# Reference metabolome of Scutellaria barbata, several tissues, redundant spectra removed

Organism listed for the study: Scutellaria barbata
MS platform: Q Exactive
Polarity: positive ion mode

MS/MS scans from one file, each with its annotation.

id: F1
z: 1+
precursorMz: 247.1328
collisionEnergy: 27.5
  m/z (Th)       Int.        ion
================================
   53.0395          2
   55.0551         73    C4H7+
   83.0498        100   C5H7O+
   91.0547          4
  104.9927          3
  119.0858         14   C9H11+
  131.0493          8   C9H7O+
  145.0134          2
  147.0804         31 C10H11O+
Assignment: Ion formula C15H19O3+; adduct and structure open. Confidence 1.00.
Ranked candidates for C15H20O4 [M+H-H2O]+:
  0.10 CC=C(C)C(=O)OCC(C)(O)c1ccc(C)cc1O
  0.90 other

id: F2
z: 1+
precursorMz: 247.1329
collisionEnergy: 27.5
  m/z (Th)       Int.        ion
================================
   53.0394          2
   55.0551         76    C4H7+
   83.0498        100   C5H7O+
   91.0547          4
  104.9927          2
  119.0858         15   C9H11+
  147.0804         28 C10H11O+
Assignment: Ion formula C15H19O3+; adduct and structure open. Confidence 1.00.
Ranked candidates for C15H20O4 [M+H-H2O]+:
  0.10 CC=C(C)C(=O)OCC(C)(O)c1ccc(C)cc1O
  0.90 other

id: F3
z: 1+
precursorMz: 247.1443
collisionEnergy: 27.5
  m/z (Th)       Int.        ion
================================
   60.0816         71 C3H10N+ protonated trimethylamine
   72.0816          9
   74.9316          5
   76.9285          5
   85.0289          2
   86.0969          5
  100.0762          2
  104.9927          2
  117.0701          4    C9H9+
  118.0654         40   C8H8N+
  120.0811         18
  121.0286          3
  121.0398          3
  121.0650          4
  127.0025          2
  137.0596          2
  142.0651          4  C10H8N+
  143.0729          5
  144.0809         19 C10H10N+
  145.0131          7
  146.0600         86  C9H8NO+
  147.0628          2
  153.0179          2
  156.0809          3
  163.0389          3
  170.0599          8 C11H8NO+
  186.1490          2
  188.0706        100 C11H10NO2+
  247.1451          3 C14H19N2O2+ precursor
Assignment: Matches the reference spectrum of Hypaphorine. Formula C14H18N2O2, ion [M+H]+, structure C[N+](C)(C)C(Cc1c[nH]c2ccccc12)C(=O)[O-]. Class: Organic acids and derivatives / Carboxylic acids and derivatives.

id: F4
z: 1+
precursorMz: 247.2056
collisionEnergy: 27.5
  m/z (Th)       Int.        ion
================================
   55.0551         16    C4H7+
   67.0550         35    C5H7+
   69.0706         14    C5H9+
   79.0549         33    C6H7+
   81.0705         46    C6H9+
   91.0548         18    C7H7+
   93.0704         42    C7H9+
   95.0498          8   C6H7O+
   95.0860         28   C7H11+
   97.0653          8   C6H9O+
  105.0704         19    C8H9+
  107.0859         23   C8H11+
  109.0652         11   C7H9O+
  109.1015         17   C8H13+
  117.0704          6    C9H9+
  119.0858         16   C9H11+
  121.0654          6   C8H9O+
  121.1015         28   C9H13+
  123.0805          6  C8H11O+
  123.1172          7   C9H15+
  131.0857         11  C10H11+
  133.1011         11  C10H13+
  135.1168         15  C10H15+
  137.0960         11  C9H13O+
  145.1014         12  C11H13+
  147.1167         10  C11H15+
  149.0963          6 C10H13O+
  149.1328          8  C11H17+
  151.1118         14 C10H15O+
  159.1172         11  C12H15+
  163.1123          8 C11H15O+
  165.1272          8 C11H17O+
  173.1325          9  C13H17+
  187.1480          6  C14H19+
  229.1949         34  C17H25+
  247.2058        100 C17H27O+ precursor
Assignment: Ion formula C17H27O+; adduct and structure open. Confidence 1.00.

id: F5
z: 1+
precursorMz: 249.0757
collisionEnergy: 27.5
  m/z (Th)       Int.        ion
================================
   81.0343          2
   85.0290          2  C4H5O2+
   91.0549          6    C7H7+
  119.0495         16   C8H7O+
  121.0652          3
  129.0184          5  C5H5O4+
  147.0439        100  C9H7O2+
  189.0545          4 C11H9O3+
  231.0652         20 C13H11O4+
Assignment: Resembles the [M+H]+ spectrum of 4-hydroxy-6-(4-hydroxyphenyl)hexa-3,5-dien-2-one (CC(=O)C=C(O)C=Cc1ccc(O)cc1, m/z 205.0859); the precursor differs by +CO2. Ion C13H13O5+, neutral C13H12O5. The formula is firmer than the structure.

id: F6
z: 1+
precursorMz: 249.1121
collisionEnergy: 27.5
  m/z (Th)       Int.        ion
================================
   91.0547          8    C7H7+
  105.0701          4    C8H9+
  107.0492          4   C7H7O+
  115.0544          4    C9H7+
  116.0622          3   C9H8+•
  117.0698          4    C9H9+
  128.0620          9  C10H8+•
  129.0700         19   C10H9+
  131.0854         16  C10H11+
  133.0647          4   C9H9O+
  141.0699          9   C11H9+
  142.0772          5 C11H10+•
  143.0854          4  C11H11+
  144.0569          8 C10H8O+•
  145.0646          6  C10H9O+
  146.0723          3
  157.0648          9  C11H9O+
  159.0804         27 C11H11O+
  161.0593          5 C10H9O2+
  161.0961          8 C11H13O+
  169.0762          4
  170.0729          8 C12H10O+•
  171.0804          7 C12H11O+
  172.0513          4 C11H8O2+•
  173.0593          3 C11H9O2+
  174.0674          3 C11H10O2+•
  175.0753          4 C11H11O2+
  187.0751         18 C12H11O2+
  189.0908          9 C12H13O2+
  193.0861          3 C11H13O3+
  203.0710          5 C12H11O3+
  204.0779         13 C12H12O3+•
  216.0783          3 C13H12O3+•
  221.1167          3 C13H17O3+
  231.1017          8 C14H15O3+
  249.1118        100 C14H17O4+ precursor
Assignment: Ion formula C14H17O4+; adduct and structure open. Confidence 1.00.

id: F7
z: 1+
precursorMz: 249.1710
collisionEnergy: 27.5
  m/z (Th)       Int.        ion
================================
   53.0393          2
   55.0187          3   C3H3O+
   55.0550          2
   57.0344          3   C3H5O+
   59.0499          2
   60.0563          2
   69.0343         15   C4H5O+
   71.0500          2
   72.0815         34  C4H10N+
   73.0291          3
   81.0342          8   C5H5O+
   81.0705          2
   85.0290         20
   87.0082         10
   91.0547         32    C7H7+
   97.0288         10
   97.0766          4  C5H9N2+
   99.0445          7
  105.0185          4
  109.0288          5
  114.1028         17 C5H12N3+
  115.0868          7 C5H11N2O+
  120.0809         14  C8H10N+
  127.0391         11
  135.0301          2
  136.0757          3 C8H10NO+
  145.0497          3
  148.0757          3 C9H10NO+
  152.0567         22
  153.0408          4
  159.0295          2
  189.1386         30 C12H17N2+
  190.1225         63 C12H16NO+
  207.1499          2
  232.1444         29 C13H18N3O+
  249.1709        100 C13H21N4O+ precursor
Assignment: Ion C13H21N4O+, likely [M+H]+ of C13H20N4O; structure open. Confidence 0.91.
Ranked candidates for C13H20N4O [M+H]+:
  0.41 N-[4-(diaminomethylideneamino)butyl]-2-phenylacetamide, NC(N)=NCCCCNC(=O)Cc1ccccc1
  0.04 Cc1ccc(C(=O)NCCCCNC(=N)N)cc1
  0.55 other

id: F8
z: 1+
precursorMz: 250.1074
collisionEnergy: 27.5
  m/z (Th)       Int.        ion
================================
   55.0186          2
   79.0549          6    C6H7+
   91.0547          2
   98.9847          3
  103.0546          3
  105.0702         40    C8H9+
  115.0543          4
  133.0648         65   C9H9O+
  137.0596          5  C8H9O2+
  161.0596        100 C10H9O2+
  165.0910         17 C10H13O2+
  178.0622          3
  193.0858         82 C11H13O3+
  250.1068          6 C13H16NO4+ precursor
Assignment: Ion formula C13H16NO4+; adduct and structure open. Confidence 0.99.

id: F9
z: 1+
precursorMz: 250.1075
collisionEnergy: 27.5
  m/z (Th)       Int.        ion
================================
   91.0548          2
   95.0496          2
   98.9846         13
  105.0703          4    C8H9+
  107.0493          3
  124.0521          2
  125.0598         14  C7H9O2+
  133.0647          7   C9H9O+
  137.0596         28  C8H9O2+
  137.0956          2
  147.0803          5 C10H11O+
  150.0678          2
  160.0517          2
  161.0598          5 C10H9O2+
  165.0910         32 C10H13O2+
  175.0753          5 C11H11O2+
  178.0622          3
  193.0858        100 C11H13O3+
  194.0888          2
Assignment: Ion formula C13H16NO4+; adduct and structure open. Confidence 0.99.

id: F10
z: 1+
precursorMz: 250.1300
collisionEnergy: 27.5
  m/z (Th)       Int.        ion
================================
   69.0706          4
   97.0653          3
   98.9846         14
  136.0618        100  C5H6N5+
  152.0566         21 C5H6N5O+
  153.0406          2
  250.1297         93 C11H16N5O2+ precursor
Assignment: Ion C11H16N5O2+, likely [M+H]+ of C11H15N5O2; structure open. Confidence 0.96.

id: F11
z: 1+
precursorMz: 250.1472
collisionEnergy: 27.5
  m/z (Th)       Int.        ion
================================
   55.0551         15    C4H7+
   57.0708          8    C4H9+
   58.9958          3
   62.9907         22   CH3OS+
   67.0549          6    C5H7+
   69.0707        100    C5H9+
   74.0066          4
   83.0862          3
   87.0269         14   C4H7S+
   88.0222          7  C3H6NS+
   88.0399          9 C3H6NO2+
   98.9846         33
  109.1017          2
  111.1171         21   C8H15+
  120.0116          5 C3H6NO2S+
  143.0891          5  C8H15S+
  161.0995         93 C8H17OS+
  215.1101          7 C11H19O2S+
  232.1365          7 C11H22NO2S+
  233.1206         26 C11H21O3S+
  250.1479          2 C11H24NO3S+ precursor
Assignment: Ion formula C11H24NO3S+; adduct and structure open. Likely class: Carboxylic acids and derivatives. Confidence 0.99.

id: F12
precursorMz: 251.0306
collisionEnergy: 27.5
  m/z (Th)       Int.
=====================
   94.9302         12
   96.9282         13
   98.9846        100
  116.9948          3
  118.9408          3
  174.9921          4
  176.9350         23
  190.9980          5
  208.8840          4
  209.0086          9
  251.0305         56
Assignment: Not annotated.

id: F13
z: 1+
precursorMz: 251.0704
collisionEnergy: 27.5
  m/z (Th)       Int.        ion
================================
   98.9847         11
  103.0546          4
  105.0339          1   C7H5O+
  121.0286          9
  131.0493          5
  145.0287          4  C9H5O2+
  149.0234          3  C8H5O3+
  152.0620         12  C12H8+•
  153.0702          2   C12H9+
  165.0699         13   C13H9+
  166.0777          4
  167.0856         31  C13H11+
  169.0649          2  C12H9O+
  173.0230          1
  176.0620         12  C14H8+•
  177.0698         27   C14H9+
  178.0776         12 C14H10+•
  179.0853          4  C14H11+
  181.0647         10  C13H9O+
  194.0726          5
  195.0804         67 C14H11O+
  196.0837          2
  205.0643         34  C15H9O+
  206.0696          1
  207.0806          3 C15H11O+
  209.0597          6 C14H9O2+
  223.0753         62 C15H11O2+
  224.0789          2
  233.0596          9
  251.0702        100 C16H11O3+ precursor
Assignment: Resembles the [M+H-H2O]+ spectrum of 2,2'-Dihydroxychalcone (O=C(C=Cc1ccccc1O)c1ccccc1O, m/z 223.0754); the precursor differs by +CO. That gives C16H11O3+. The link is tentative.

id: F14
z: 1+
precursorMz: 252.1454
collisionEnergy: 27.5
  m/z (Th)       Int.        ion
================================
   81.0705          2
   98.9846          4
  119.0354          2
  136.0617        100  C5H6N5+
  234.1346         14 C11H16N5O+
  252.1452         50 C11H18N5O2+ precursor
Assignment: Ion C11H18N5O2+, likely [M+H]+ of C11H17N5O2; structure open. Likely class: Imidazopyrimidines. Confidence 0.87.

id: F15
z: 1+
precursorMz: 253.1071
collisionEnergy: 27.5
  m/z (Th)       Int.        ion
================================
   55.0187         17   C3H3O+
   57.0345          3
   91.0548         23    C7H7+
   95.0493          3
   98.9846         52
  103.0546          3
  105.0703         12    C8H9+
  115.0545          3
  118.0417          4
  119.0494         32   C8H7O+
  123.0442          2
  133.0648         14   C9H9O+
  136.0518          4
  136.0619          4
  137.0655          2
  146.0363         12 C9H6O2+•
  147.0440         59  C9H7O2+
  161.0597         56 C10H9O2+
  164.0469          4
  179.0702        100 C10H11O3+
  253.1073          7 C13H17O5+ precursor
Assignment: Ion formula C13H17O5+; adduct and structure open. Confidence 1.00.

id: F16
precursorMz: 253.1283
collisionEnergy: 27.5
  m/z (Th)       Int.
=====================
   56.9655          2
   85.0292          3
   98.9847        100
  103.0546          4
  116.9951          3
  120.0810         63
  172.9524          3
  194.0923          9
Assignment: Unknown.

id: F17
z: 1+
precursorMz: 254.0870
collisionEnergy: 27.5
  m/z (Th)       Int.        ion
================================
   56.9656          4
   59.0499          5   C3H7O+
   60.0451         21
   61.0291         15  C2H5O2+
   69.0707          5    C5H9+
   70.0658          6
   71.0133          8  C3H3O2+
   71.0497         14   C4H7O+
   72.0816          6
   75.0448         12  C3H7O2+
   79.0548          6    C6H7+
   80.0503          5
   81.0705         20    C6H9+
   87.0446          8  C4H7O2+
   87.0807          4
   95.0860          5   C7H11+
   98.9845         97
   99.0805          5  C6H11O+
  103.0396         17  C4H7O3+
  110.0605          4
  110.0716          8
  112.0873          4
  120.0810         16
  121.0769          4
  121.0844         30
  124.0394        100
  126.0105         16
  131.0337          9  C5H7O4+
  159.0287         47  C6H7O5+
  166.0860          7
  167.0902         17
  176.9918          4
  188.9243          8
  195.1131          7
  208.1167          7
  219.0496         78 C8H11O7+
Assignment: Ion formula C8H16NO8+; adduct and structure open. Confidence 1.00.

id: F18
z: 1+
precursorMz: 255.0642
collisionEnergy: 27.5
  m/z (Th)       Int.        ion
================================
   67.0185          2   C4H3O+
   68.9977          1   C3HO2+
  103.0545          3    C8H7+
  105.0338          1   C7H5O+
  129.0334          1   C9H5O+
  147.0439          1  C9H7O2+
  153.0180          9  C7H5O4+
  153.0695          1
  171.0286          1
  187.0752          1
  209.0591          1 C14H9O2+
  213.0551          1 C13H9O3+
  255.0647        100 C15H11O4+ precursor
Assignment: Neutral formula C15H10O4 ([M+H]+); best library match Chrysin, SMILES Oc1cc(O)c2c(=O)cc(-c3ccccc3)oc2c1. Regioisomers cannot be ruled out by MS2. Belongs to Phenylpropanoids and polyketides / Flavonoids.
